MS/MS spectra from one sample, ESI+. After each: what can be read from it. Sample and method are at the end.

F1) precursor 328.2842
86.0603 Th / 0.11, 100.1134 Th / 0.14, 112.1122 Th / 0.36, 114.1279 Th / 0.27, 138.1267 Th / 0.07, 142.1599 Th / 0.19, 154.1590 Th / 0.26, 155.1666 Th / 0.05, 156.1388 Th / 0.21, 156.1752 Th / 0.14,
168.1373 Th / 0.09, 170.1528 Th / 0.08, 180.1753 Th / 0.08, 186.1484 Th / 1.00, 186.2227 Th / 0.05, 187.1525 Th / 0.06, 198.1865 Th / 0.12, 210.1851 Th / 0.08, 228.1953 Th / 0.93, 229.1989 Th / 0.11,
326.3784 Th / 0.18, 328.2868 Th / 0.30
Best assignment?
Ion formula C19H38NO3+; adduct and structure open. (p = 0.91). Retention 487 s.
Fragment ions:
86.0603 = C4H8NO+
112.1122 = C7H14N+
114.1279 = C7H16N+
142.1599 = C9H20N+ loss of C10H18O3
154.1590 = C10H20N+ loss of C9H18O3
156.1388 = C9H18NO+ loss of C10H20O2
156.1752 = C10H22N+ loss of C9H16O3
180.1753 = C12H22N+ loss of C7H16O3
186.1484 = C10H20NO2+ loss of C9H18O
186.2227 = C12H28N+ loss of C7H10O3
210.1851 = C13H24NO+ loss of C6H14O2
228.1953 = C13H26NO2+ loss of C6H12O
328.2868 = precursor

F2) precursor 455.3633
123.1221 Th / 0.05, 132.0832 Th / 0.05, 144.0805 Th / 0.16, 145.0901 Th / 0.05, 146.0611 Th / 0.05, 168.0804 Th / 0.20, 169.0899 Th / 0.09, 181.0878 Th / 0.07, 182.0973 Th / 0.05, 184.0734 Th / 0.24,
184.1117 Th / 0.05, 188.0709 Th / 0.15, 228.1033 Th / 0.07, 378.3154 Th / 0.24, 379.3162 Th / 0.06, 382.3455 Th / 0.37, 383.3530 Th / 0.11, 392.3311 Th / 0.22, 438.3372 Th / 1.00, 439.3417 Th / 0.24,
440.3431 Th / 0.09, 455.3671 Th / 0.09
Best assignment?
Likely formula C29H46N2O2 ([M+H]+, ion C29H47N2O2+). (p = 0.93). Retention 498 s.
Candidates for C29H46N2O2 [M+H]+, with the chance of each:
CCCCCCCCCCCCCCCCCC1NC(C(=O)O)Cc2c1[nH]c1ccccc21 (in silico) 0.20
other 0.80
Fragment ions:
144.0805 = C10H10N+
168.0804 = C12H10N+
182.0973 = C13H12N+
184.1117 = C13H14N+
188.0709 = C11H10NO2+
378.3154 = C27H40N+ loss of C2H7NO2
382.3455 = C27H44N+ loss of C2H3NO2
383.3530 = C27H45N+•
392.3311 = C28H42N+ loss of CH5NO2
438.3372 = C29H44NO2+ loss of NH3
455.3671 = precursor

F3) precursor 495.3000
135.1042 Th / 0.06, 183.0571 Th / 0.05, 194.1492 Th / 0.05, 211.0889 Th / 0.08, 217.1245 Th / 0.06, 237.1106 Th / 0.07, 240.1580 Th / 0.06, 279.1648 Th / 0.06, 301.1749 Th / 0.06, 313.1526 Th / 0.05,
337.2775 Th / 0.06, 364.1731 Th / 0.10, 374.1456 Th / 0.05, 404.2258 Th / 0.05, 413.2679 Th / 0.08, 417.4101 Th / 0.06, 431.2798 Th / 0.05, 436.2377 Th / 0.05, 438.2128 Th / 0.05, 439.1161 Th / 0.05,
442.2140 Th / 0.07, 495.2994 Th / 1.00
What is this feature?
No annotation. Retention 591 s.

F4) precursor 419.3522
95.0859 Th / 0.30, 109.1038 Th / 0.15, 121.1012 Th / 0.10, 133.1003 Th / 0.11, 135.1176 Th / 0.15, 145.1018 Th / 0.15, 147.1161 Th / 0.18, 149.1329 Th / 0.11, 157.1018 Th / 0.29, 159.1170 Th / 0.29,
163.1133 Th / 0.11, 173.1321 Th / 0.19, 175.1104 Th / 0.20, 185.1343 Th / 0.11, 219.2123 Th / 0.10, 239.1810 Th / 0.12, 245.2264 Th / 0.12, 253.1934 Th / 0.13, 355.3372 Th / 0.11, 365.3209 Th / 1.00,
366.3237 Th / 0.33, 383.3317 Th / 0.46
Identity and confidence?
Likely formula C27H46O3 ([M+H]+, ion C27H47O3+). Likely class: Steroids and steroid derivatives. (p = 0.94). Retention 585 s.
Fragment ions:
95.0859 = C7H11+
121.1012 = C9H13+
133.1003 = C10H13+
135.1176 = C10H15+
145.1018 = C11H13+
147.1161 = C11H15+
149.1329 = C11H17+
157.1018 = C12H13+
159.1170 = C12H15+
173.1321 = C13H17+
245.2264 = C18H29+ loss of C9H18O3
355.3372 = C26H43+ loss of CH2O2 + H2O
365.3209 = C27H41+ loss of 3 H2O
383.3317 = C27H43O+ loss of 2 H2O

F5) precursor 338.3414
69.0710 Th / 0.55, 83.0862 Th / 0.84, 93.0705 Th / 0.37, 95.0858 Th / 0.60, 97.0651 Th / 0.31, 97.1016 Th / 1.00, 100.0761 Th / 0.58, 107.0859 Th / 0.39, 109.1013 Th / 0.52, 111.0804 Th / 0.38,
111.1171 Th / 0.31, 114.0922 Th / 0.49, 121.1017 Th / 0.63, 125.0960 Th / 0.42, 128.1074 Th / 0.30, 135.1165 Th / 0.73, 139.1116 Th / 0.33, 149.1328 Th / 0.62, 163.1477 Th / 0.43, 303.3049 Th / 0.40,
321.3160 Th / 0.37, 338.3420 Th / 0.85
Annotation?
Ion formula C22H44NO+; adduct and structure open. Likely class: Fatty Acyls. (p = 1.00). Retention 595 s.
Fragment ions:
83.0862 = C6H11+
93.0705 = C7H9+
95.0858 = C7H11+
97.0651 = C6H9O+
97.1016 = C7H13+
100.0761 = C5H10NO+
107.0859 = C8H11+
109.1013 = C8H13+
111.0804 = C7H11O+
111.1171 = C8H15+
114.0922 = C6H12NO+
121.1017 = C9H13+
125.0960 = C8H13O+
128.1074 = C7H14NO+
135.1165 = C10H15+
139.1116 = C9H15O+ loss of C13H29N
149.1328 = C11H17+ loss of C11H27NO
163.1477 = C12H19+ loss of C10H25NO
303.3049 = C22H39+ loss of H2O + NH3
321.3160 = C22H41O+ loss of NH3
338.3420 = precursor

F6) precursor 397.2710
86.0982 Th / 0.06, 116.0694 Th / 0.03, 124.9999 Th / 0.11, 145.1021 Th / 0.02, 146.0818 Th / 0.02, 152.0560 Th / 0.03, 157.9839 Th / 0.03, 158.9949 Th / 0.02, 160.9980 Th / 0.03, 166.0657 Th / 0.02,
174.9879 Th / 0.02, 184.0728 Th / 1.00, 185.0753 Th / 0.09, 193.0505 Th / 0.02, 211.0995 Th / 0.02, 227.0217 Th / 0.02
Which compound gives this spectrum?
Unknown. Retention 484 s.

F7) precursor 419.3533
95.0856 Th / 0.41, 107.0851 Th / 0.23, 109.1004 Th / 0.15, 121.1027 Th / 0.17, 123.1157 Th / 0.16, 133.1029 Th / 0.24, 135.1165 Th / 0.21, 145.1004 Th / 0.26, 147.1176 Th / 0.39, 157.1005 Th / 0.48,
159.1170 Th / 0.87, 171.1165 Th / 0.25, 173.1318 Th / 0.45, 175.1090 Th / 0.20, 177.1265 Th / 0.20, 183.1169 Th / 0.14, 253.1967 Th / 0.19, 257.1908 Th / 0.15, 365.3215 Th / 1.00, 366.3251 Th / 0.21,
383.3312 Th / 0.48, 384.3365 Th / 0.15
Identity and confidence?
Likely formula C27H46O3 ([M+H]+, ion C27H47O3+). Likely class: Steroids and steroid derivatives. (p = 0.94). Retention 585 s.
Fragment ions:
95.0856 = C7H11+
107.0851 = C8H11+
109.1004 = C8H13+
135.1165 = C10H15+
145.1004 = C11H13+
147.1176 = C11H15+
157.1005 = C12H13+
159.1170 = C12H15+
171.1165 = C13H15+
173.1318 = C13H17+
177.1265 = C12H17O+
183.1169 = C14H15+
365.3215 = C27H41+ loss of 3 H2O
383.3312 = C27H43O+ loss of 2 H2O

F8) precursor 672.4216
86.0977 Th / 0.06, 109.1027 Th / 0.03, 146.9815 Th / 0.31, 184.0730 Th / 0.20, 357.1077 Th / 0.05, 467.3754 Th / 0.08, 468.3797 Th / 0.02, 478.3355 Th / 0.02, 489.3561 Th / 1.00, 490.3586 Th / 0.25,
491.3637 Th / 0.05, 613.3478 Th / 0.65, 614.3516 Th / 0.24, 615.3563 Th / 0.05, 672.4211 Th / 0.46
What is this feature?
Lipid PC 25:1;O (C33H64NO9P, [M+Na]+); chains and positions are not fixed. (p = 0.98). Retention 471 s.
Fragment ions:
146.9815 = C2H5NaO4P+
357.1077 = C14H23NaO7P+
613.3478 = C30H55NaO9P+ loss of C3H9N
672.4211 = precursor

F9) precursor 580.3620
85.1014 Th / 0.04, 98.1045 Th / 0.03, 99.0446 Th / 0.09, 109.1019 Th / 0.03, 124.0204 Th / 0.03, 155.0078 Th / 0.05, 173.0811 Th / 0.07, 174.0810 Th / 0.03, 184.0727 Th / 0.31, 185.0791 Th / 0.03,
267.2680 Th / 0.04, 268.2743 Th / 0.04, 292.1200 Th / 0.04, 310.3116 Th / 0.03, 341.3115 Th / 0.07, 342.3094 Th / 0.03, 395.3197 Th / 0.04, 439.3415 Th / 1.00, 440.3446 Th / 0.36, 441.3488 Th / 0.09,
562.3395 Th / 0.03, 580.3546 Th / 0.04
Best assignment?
Ion formula C28H55NO9P+; adduct and structure open. (p = 0.98). Retention 462 s.
Fragment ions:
85.1014 = C6H13+
99.0446 = C5H7O2+
173.0811 = C8H13O4+
267.2680 = C18H35O+
439.3415 = C26H47O5+ loss of C2H8NO4P
580.3546 = precursor

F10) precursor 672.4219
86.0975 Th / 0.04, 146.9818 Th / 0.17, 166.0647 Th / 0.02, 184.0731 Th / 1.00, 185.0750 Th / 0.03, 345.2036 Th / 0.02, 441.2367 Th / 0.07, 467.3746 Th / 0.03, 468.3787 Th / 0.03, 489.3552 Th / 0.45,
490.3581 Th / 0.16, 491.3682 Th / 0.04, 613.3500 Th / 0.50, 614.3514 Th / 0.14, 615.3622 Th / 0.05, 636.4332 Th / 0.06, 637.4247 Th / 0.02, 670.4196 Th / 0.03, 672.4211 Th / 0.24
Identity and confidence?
Ion formula C33H64NNaO9P+; adduct and structure open. Likely class: Glycerophospholipids. (p = 0.99). Retention 467 s.
Fragment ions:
146.9818 = C2H5NaO4P+
441.2367 = C21H39NaO6P+
491.3682 = C28H52NaO5+ loss of C5H12NO4P
613.3500 = C30H55NaO9P+ loss of C3H9N
615.3622 = C30H57NaO9P+ loss of C3H7N

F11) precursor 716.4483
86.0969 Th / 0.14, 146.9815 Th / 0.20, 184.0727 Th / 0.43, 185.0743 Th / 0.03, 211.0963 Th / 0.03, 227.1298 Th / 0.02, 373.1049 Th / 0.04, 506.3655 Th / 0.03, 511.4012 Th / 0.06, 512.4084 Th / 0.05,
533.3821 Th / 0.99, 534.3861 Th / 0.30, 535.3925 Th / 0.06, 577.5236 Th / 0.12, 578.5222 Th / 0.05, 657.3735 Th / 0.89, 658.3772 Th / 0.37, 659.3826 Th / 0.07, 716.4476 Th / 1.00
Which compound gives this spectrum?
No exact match. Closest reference: PC 21:1;O2 ([M+Na]+ 632.3534), shifted by +84.0939 (+C6H12). So [M+Na]+ of C35H68NO10P. Likely change: C6H12 more (longer chain). The scaffold is a hypothesis. Retention 488 s.
Fragment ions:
86.0969 = C5H12N+
146.9815 = C2H5NaO4P+
511.4012 = C30H55O6+
657.3735 = C32H59NaO10P+ loss of C3H9N
716.4476 = precursor

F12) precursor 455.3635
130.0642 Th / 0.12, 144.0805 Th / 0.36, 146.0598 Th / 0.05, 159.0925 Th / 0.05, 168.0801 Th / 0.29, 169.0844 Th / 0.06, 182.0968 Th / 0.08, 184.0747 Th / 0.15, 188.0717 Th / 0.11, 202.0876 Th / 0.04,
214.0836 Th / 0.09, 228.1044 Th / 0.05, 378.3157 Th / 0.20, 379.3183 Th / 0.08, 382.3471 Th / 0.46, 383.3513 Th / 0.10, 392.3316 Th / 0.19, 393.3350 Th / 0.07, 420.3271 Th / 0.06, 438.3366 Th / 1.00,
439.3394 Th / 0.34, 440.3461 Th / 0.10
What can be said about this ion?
Likely formula C29H46N2O2 ([M+H]+, ion C29H47N2O2+). (p = 0.96). Retention 484 s.
Candidates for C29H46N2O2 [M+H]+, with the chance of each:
CCCCCCCCCCCCCCCCCC1NC(C(=O)O)Cc2c1[nH]c1ccccc21 (in silico) 0.20
other 0.80
Fragment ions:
130.0642 = C9H8N+
144.0805 = C10H10N+
146.0598 = C9H8NO+
159.0925 = C10H11N2+
168.0801 = C12H10N+
182.0968 = C13H12N+
188.0717 = C11H10NO2+
378.3157 = C27H40N+ loss of C2H7NO2
382.3471 = C27H44N+ loss of C2H3NO2
392.3316 = C28H42N+ loss of CH5NO2
420.3271 = C29H42NO+ loss of H2O + NH3
438.3366 = C29H44NO2+ loss of NH3

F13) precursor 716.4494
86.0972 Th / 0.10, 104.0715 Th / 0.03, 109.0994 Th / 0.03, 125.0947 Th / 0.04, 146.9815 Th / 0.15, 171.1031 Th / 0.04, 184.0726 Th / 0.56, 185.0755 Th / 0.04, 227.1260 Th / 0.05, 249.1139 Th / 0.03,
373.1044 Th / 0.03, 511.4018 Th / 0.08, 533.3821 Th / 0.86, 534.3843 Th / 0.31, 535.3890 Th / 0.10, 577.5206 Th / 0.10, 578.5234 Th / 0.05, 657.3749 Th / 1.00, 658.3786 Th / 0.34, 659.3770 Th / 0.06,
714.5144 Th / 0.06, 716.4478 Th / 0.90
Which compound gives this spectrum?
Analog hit: PC 21:1;O2 | [M+Na]+ | delta +84.0939 | +C6H12. So [M+Na]+ of C35H68NO10P. The formula is firmer than the structure. Retention 486 s.
Fragment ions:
86.0972 = C5H12N+
146.9815 = C2H5NaO4P+
657.3749 = C32H59NaO10P+ loss of C3H9N
716.4478 = precursor

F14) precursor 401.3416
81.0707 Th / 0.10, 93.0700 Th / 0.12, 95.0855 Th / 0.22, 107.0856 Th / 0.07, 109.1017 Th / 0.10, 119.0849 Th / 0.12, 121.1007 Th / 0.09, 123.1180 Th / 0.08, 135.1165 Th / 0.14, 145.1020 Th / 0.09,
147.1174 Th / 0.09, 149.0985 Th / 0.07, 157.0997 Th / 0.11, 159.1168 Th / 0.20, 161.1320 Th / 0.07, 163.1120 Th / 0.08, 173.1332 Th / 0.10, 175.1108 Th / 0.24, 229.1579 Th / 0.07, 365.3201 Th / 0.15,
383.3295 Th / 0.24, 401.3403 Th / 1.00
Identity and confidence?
Likely formula C27H44O2 ([M+H]+, ion C27H45O2+). Likely class: Steroids and steroid derivatives. (p = 0.91). Retention 574 s.
Candidates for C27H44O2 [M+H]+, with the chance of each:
7-Oxocholesterol, CC(C)CCCC(C)C1CCC2C3C(=O)C=C4CC(O)CCC4(C)C3CCC12C 0.30
CC(C)CCCC(C)C1CCC2C3C(C=O)=C4CC(O)CCC4(C)C3CCC12C 0.05
alfacalcidol, C=C1C(=CC=C2CCCC3(C)C2CCC3C(C)CCCC(C)C)CC(O)CC1O 0.05
other 0.60
Fragment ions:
81.0707 = C6H9+
93.0700 = C7H9+
95.0855 = C7H11+
107.0856 = C8H11+
109.1017 = C8H13+
119.0849 = C9H11+
121.1007 = C9H13+
135.1165 = C10H15+
145.1020 = C11H13+
147.1174 = C11H15+
159.1168 = C12H15+
161.1320 = C12H17+
163.1120 = C11H15O+
173.1332 = C13H17+
229.1579 = C16H21O+ loss of C11H24O
365.3201 = C27H41+ loss of 2 H2O
383.3295 = C27H43O+ loss of H2O
401.3403 = precursor

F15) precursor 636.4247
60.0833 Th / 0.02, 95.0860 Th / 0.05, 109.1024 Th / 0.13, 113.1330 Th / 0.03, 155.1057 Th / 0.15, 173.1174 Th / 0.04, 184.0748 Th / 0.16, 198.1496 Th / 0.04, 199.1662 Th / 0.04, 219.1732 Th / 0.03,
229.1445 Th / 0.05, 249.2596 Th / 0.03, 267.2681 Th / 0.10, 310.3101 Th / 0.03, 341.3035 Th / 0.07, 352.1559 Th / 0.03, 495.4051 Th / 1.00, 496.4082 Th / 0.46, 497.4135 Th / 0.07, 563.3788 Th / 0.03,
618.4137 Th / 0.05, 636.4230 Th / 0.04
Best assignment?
Ion formula C32H63NO9P+; adduct and structure open. Likely class: Glycerophospholipids. (p = 1.00). Retention 511 s.
Fragment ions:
95.0860 = C7H11+
155.1057 = C9H15O2+
173.1174 = C9H17O3+
198.1496 = C11H20NO2+
229.1445 = C12H21O4+
267.2681 = C18H35O+
341.3035 = C21H41O3+
495.4051 = C30H55O5+ loss of C2H8NO4P
618.4137 = C32H61NO8P+ loss of H2O
636.4230 = precursor

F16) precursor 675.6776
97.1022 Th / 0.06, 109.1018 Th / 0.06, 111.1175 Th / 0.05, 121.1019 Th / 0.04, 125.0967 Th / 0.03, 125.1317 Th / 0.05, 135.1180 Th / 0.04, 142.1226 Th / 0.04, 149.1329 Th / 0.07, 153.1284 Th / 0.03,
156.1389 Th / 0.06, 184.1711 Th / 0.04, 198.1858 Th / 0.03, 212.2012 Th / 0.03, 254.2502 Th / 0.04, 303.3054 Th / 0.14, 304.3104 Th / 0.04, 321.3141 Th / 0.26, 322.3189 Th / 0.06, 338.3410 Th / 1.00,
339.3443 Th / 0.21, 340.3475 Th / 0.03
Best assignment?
Ion formula C44H87N2O2+; adduct and structure open. Likely class: Fatty Acyls. (p = 0.99). Retention 596 s.
Fragment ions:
109.1018 = C8H13+
111.1175 = C8H15+
125.1317 = C9H17+
149.1329 = C11H17+
156.1389 = C9H18NO+
303.3054 = C22H39+
321.3141 = C22H41O+
338.3410 = C22H44NO+

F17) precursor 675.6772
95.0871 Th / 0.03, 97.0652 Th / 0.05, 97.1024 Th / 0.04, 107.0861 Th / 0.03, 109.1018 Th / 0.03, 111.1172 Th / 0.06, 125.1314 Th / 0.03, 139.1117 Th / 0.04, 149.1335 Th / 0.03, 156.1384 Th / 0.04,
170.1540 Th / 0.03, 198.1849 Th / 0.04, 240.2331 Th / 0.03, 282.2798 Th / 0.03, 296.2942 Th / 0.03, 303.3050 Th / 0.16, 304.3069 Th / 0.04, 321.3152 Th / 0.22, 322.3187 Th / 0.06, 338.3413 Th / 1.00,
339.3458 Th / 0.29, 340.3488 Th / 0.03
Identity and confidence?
Ion formula C44H87N2O2+; adduct and structure open. Likely class: Fatty Acyls. (p = 0.99). Retention 599 s.
Fragment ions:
97.0652 = C6H9O+
111.1172 = C8H15+
139.1117 = C9H15O+
198.1849 = C12H24NO+
303.3050 = C22H39+
321.3152 = C22H41O+
338.3413 = C22H44NO+

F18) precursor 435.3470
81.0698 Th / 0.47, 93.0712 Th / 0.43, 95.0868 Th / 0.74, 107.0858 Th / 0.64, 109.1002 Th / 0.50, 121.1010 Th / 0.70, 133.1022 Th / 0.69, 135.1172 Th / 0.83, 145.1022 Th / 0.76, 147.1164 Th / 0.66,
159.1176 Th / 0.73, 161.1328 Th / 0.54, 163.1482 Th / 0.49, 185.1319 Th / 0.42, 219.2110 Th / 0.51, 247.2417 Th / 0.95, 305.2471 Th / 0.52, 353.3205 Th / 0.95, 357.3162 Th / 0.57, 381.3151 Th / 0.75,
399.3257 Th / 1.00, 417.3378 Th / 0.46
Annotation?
Ion formula C27H47O4+; adduct and structure open. (p = 1.00). Retention 497 s.
Fragment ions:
81.0698 = C6H9+
107.0858 = C8H11+
121.1010 = C9H13+
133.1022 = C10H13+
135.1172 = C10H15+
147.1164 = C11H15+
159.1176 = C12H15+
161.1328 = C12H17+
163.1482 = C12H19+
185.1319 = C14H17+
219.2110 = C16H27+
247.2417 = C18H31+ loss of C9H16O4
305.2471 = C20H33O2+ loss of C7H14O2
353.3205 = C26H41+ loss of CH6O4
357.3162 = C25H41O+ loss of C2H6O3
381.3151 = C27H41O+ loss of 3 H2O
399.3257 = C27H43O2+ loss of 2 H2O
417.3378 = C27H45O3+ loss of H2O

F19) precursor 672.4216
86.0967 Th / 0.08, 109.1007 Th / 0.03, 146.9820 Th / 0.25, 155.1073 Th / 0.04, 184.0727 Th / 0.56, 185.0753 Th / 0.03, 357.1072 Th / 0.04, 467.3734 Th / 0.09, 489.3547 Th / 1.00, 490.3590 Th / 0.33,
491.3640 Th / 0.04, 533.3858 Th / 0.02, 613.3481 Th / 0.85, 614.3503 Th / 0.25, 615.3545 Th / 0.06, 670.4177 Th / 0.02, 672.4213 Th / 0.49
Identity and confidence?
Lipid PC 25:1;O (C33H64NO9P, [M+Na]+); chains and positions are not fixed. (p = 0.98). Retention 473 s.
Fragment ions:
86.0967 = C5H12N+
146.9820 = C2H5NaO4P+
357.1072 = C14H23NaO7P+
467.3734 = C28H51O5+
489.3547 = C28H50NaO5+ loss of C5H14NO4P
613.3481 = C30H55NaO9P+ loss of C3H9N

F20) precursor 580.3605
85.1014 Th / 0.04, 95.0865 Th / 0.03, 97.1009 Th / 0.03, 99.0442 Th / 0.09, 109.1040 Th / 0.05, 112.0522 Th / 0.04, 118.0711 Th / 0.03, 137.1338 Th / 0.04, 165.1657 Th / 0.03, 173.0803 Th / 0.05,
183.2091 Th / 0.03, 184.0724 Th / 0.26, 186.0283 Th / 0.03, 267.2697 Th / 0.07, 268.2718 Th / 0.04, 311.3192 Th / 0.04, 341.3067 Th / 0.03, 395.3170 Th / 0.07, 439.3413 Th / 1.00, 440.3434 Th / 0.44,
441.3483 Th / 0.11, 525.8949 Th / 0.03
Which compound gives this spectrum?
Ion formula C28H55NO9P+; adduct and structure open. Likely class: Glycerophospholipids. (p = 0.98). Retention 463 s.
Fragment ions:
99.0442 = C5H7O2+
173.0803 = C8H13O4+
267.2697 = C18H35O+
395.3170 = C24H43O4+ loss of C4H12NO5P
439.3413 = C26H47O5+ loss of C2H8NO4P

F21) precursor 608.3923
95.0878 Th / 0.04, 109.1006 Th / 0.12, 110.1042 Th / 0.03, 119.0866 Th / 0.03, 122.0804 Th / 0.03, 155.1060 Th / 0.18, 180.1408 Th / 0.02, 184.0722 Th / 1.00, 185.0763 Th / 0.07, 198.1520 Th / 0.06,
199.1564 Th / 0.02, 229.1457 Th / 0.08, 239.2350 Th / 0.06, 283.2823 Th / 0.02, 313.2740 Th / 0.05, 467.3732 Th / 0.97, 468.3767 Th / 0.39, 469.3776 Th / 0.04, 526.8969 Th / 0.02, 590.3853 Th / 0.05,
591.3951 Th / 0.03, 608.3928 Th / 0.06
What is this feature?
Ion formula C30H59NO9P+; adduct and structure open. (p = 1.00). Retention 461 s.
Fragment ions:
109.1006 = C8H13+
155.1060 = C9H15O2+
313.2740 = C19H37O3+
467.3732 = C28H51O5+ loss of C2H8NO4P
608.3928 = precursor

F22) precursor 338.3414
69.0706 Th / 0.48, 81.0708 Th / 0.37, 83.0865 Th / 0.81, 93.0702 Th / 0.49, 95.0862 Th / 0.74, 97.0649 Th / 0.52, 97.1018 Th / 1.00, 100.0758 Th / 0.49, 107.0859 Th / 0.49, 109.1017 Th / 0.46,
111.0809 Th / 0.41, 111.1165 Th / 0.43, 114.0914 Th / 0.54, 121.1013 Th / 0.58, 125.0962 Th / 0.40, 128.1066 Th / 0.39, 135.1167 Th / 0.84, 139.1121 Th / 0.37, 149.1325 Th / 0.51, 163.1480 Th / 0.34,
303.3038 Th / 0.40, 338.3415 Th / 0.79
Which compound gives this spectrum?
Ion formula C22H44NO+; adduct and structure open. Likely class: Fatty Acyls. (p = 1.00). Retention 597 s.
Fragment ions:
69.0706 = C5H9+
81.0708 = C6H9+
83.0865 = C6H11+
93.0702 = C7H9+
95.0862 = C7H11+
97.0649 = C6H9O+
97.1018 = C7H13+
100.0758 = C5H10NO+
107.0859 = C8H11+
109.1017 = C8H13+
111.0809 = C7H11O+
111.1165 = C8H15+
114.0914 = C6H12NO+
121.1013 = C9H13+
125.0962 = C8H13O+
128.1066 = C7H14NO+
135.1167 = C10H15+
139.1121 = C9H15O+ loss of C13H29N
149.1325 = C11H17+ loss of C11H27NO
163.1480 = C12H19+ loss of C10H25NO
303.3038 = C22H39+ loss of H2O + NH3
338.3415 = precursor

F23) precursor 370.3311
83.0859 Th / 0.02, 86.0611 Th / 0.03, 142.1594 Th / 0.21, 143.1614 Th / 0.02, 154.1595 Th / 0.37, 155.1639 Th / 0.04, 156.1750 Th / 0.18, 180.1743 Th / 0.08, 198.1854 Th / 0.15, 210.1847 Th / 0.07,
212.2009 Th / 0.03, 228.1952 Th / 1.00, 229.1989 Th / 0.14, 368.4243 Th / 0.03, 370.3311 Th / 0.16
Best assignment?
Ion formula C22H44NO3+; adduct and structure open. (p = 0.99). Retention 567 s.
Fragment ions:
142.1594 = C9H20N+
154.1595 = C10H20N+
156.1750 = C10H22N+
180.1743 = C12H22N+ loss of C10H22O3
198.1854 = C12H24NO+ loss of C10H20O2
210.1847 = C13H24NO+ loss of C9H20O2
228.1952 = C13H26NO2+ loss of C9H18O
370.3311 = precursor

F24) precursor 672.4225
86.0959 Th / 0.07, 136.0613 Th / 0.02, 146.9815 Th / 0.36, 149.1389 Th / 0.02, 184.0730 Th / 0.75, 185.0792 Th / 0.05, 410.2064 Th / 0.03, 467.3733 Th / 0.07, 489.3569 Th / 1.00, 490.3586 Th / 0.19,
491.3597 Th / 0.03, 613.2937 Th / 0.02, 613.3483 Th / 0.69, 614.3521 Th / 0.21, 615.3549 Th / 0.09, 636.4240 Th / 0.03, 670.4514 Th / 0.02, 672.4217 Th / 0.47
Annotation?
Lipid PC 25:1;O (C33H64NO9P, [M+Na]+); chains and positions are not fixed. (p = 0.96). Retention 468 s.
Fragment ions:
86.0959 = C5H12N+
146.9815 = C2H5NaO4P+
613.3483 = C30H55NaO9P+ loss of C3H9N
672.4217 = precursor

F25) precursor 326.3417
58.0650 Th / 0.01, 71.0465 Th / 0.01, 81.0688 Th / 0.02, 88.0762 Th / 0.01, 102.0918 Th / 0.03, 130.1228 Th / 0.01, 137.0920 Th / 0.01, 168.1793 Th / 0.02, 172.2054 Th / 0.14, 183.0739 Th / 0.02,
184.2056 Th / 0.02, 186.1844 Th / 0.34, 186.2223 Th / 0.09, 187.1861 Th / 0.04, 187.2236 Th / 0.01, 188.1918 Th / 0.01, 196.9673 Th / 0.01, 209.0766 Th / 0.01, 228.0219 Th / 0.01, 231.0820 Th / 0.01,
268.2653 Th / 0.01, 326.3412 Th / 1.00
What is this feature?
Likely formula C21H43NO ([M+H]+, ion C21H44NO+). Likely class: Fatty Acyls. (p = 0.93). Retention 601 s.
Candidates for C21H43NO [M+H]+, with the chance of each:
N-decyl-N-methyldecanamide, CCCCCCCCCCN(C)C(=O)CCCCCCCCC 0.49
N-decylundecanamide, CCCCCCCCCCNC(=O)CCCCCCCCCC 0.19
other 0.32
Fragment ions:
102.0918 = C5H12NO+
172.2054 = C11H26N+ loss of C10H18O
184.2056 = C12H26N+ loss of C9H18O
186.1844 = C11H24NO+ loss of C10H20
186.2223 = C12H28N+ loss of C9H16O
326.3412 = precursor

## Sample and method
Mass spectrometer: impact
Study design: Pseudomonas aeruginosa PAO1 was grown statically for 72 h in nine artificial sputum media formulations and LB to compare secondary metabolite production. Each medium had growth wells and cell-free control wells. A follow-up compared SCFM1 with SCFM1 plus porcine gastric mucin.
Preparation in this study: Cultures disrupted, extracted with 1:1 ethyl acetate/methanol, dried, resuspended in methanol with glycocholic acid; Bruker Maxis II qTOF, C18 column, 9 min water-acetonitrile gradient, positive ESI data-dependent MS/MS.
Time: 72 h
Medium: Soothill artificial sputum medium
Run type: medium control
Setting: static 24-well plate, 37 C
Data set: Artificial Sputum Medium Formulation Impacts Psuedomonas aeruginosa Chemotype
